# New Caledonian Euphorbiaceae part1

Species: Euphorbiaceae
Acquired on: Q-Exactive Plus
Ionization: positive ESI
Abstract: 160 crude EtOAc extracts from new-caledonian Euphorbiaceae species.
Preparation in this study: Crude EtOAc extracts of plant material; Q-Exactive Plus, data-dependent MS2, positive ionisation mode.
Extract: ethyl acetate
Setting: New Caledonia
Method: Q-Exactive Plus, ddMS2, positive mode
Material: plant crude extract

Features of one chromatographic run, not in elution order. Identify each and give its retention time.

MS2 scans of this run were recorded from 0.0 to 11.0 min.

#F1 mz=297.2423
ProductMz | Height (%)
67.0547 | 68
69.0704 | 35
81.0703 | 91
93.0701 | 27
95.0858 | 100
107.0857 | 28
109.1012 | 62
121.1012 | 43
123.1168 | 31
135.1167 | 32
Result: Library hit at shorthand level: FA 18:1;O2 | C18H34O4 | [M+H-H2O]+. (fatty acid). Eluted at 3.5 min.
Peak formulas, by exact mass: m/z 67.0547 C5H7+ | m/z 69.0704 C5H9+ | m/z 81.0703 C6H9+ | m/z 93.0701 C7H9+ | m/z 95.0858 C7H11+ | m/z 107.0857 C8H11+ | m/z 109.1012 C8H13+ | m/z 123.1168 C9H15+

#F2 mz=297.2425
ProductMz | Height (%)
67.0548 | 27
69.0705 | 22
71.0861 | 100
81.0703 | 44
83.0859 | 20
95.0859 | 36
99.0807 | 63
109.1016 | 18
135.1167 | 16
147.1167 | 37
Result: FA 18:2;O, C18H32O3, [M+H]+ (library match). (fatty acid). Eluted at 6.2 min.
Peak formulas, by exact mass: m/z 67.0548 C5H7+ | m/z 69.0705 C5H9+ | m/z 71.0861 C5H11+ | m/z 81.0703 C6H9+ | m/z 83.0859 C6H11+ | m/z 95.0859 C7H11+ | m/z 99.0807 C6H11O+ | m/z 109.1016 C8H13+ | m/z 147.1167 C11H15+

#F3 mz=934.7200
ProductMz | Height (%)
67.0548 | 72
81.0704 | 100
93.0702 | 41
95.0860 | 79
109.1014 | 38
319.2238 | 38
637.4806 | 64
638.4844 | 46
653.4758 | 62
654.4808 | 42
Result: Level 4: C51H100NO13+. Eluted at 10.6 min.
Peak formulas, by exact mass: m/z 67.0548 C5H7+ | m/z 81.0704 C6H9+ | m/z 93.0702 C7H9+ | m/z 95.0860 C7H11+ | m/z 109.1014 C8H13+ | m/z 638.4844 C33H68NO10+ | m/z 654.4808 C33H68NO11+

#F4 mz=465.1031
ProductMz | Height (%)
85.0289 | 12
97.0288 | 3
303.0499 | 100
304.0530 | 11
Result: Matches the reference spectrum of Hyperoside. Formula C21H20O12, ion [M+H]+, structure c1(O)cc(O)c2c(=O)c(OC3OC(CO)C(O)C(O)C3O)c(-c3ccc(O)c(O)c3)oc2c1. Ambiguous: Isoquercitroside (O=c1c(OC2OC(C(O)CO)C(O)C2O)c(-c2ccc(O)c(O)c2)oc2cc(O)cc(O)c12) fits too. Class: Flavonoids. Eluted at 2.0 min.
Peak formulas, by exact mass: m/z 85.0289 C4H5O2+ | m/z 97.0288 C5H5O2+ | m/z 303.0499 C15H11O7+

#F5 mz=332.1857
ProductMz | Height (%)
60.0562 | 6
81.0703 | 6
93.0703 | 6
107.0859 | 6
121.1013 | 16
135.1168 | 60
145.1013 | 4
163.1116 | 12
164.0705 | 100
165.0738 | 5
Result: Putatively Neopynamin (C19H25NO4, [M+H]+): CC(C)=CC1C(C(=O)OCN2C(=O)C3=C(CCCC3)C2=O)C1(C)C. (Organoheterocyclic compounds / Isoindoles and derivatives). Eluted at 6.2 min.
Peak formulas, by exact mass: m/z 93.0703 C7H9+ | m/z 107.0859 C8H11+ | m/z 145.1013 C11H13+ | m/z 163.1116 C11H15O+ | m/z 164.0705 C9H10NO2+

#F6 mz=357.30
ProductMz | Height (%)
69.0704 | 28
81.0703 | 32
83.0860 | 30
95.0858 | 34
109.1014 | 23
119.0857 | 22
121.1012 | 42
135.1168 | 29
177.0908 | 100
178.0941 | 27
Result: Formula only (level 4): C21H40O4, [M+H]+. Eluted at 6.2 min.
Peak formulas, by exact mass: m/z 69.0704 C5H9+ | m/z 81.0703 C6H9+ | m/z 83.0860 C6H11+ | m/z 95.0858 C7H11+ | m/z 109.1014 C8H13+ | m/z 119.0857 C9H11+

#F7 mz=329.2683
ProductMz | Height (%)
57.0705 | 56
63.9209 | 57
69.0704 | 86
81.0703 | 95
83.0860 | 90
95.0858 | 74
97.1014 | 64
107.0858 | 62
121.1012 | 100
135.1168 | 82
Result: C19H36O4, seen as [M+H]+: MG 16:1. Belongs to monoacylglycerol. Eluted at 7.1 min.
Peak formulas, by exact mass: m/z 57.0705 C4H9+ | m/z 69.0704 C5H9+ | m/z 81.0703 C6H9+ | m/z 83.0860 C6H11+ | m/z 95.0858 C7H11+ | m/z 97.1014 C7H13+ | m/z 107.0858 C8H11+

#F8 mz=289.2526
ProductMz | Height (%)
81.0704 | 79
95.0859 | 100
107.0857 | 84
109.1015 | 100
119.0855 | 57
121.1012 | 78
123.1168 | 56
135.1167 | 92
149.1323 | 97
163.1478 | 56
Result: C20H34O2, [M+H-H2O]+, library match (level 2). SMILES C1(O)CC2(CC=C1C)C(C)CCC2C(C)CCC=C(C)CO The spectrum does not separate it from FA 20:3. Eluted at 4.8 min.
Peak formulas, by exact mass: m/z 81.0704 C6H9+ | m/z 95.0859 C7H11+ | m/z 107.0857 C8H11+ | m/z 109.1015 C8H13+ | m/z 119.0855 C9H11+ | m/z 123.1168 C9H15+ | m/z 149.1323 C11H17+ | m/z 163.1478 C12H19+

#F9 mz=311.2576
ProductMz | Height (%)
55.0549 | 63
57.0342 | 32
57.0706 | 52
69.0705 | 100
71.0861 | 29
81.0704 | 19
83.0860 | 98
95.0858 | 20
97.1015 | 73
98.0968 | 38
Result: C19H36O4, seen as [M+H-H2O]+: MG 16:1. Belongs to monoacylglycerol. Eluted at 7.1 min.
Peak formulas, by exact mass: m/z 55.0549 C4H7+ | m/z 57.0342 C3H5O+ | m/z 57.0706 C4H9+ | m/z 69.0705 C5H9+ | m/z 71.0861 C5H11+ | m/z 81.0704 C6H9+ | m/z 83.0860 C6H11+ | m/z 95.0858 C7H11+ | m/z 97.1015 C7H13+
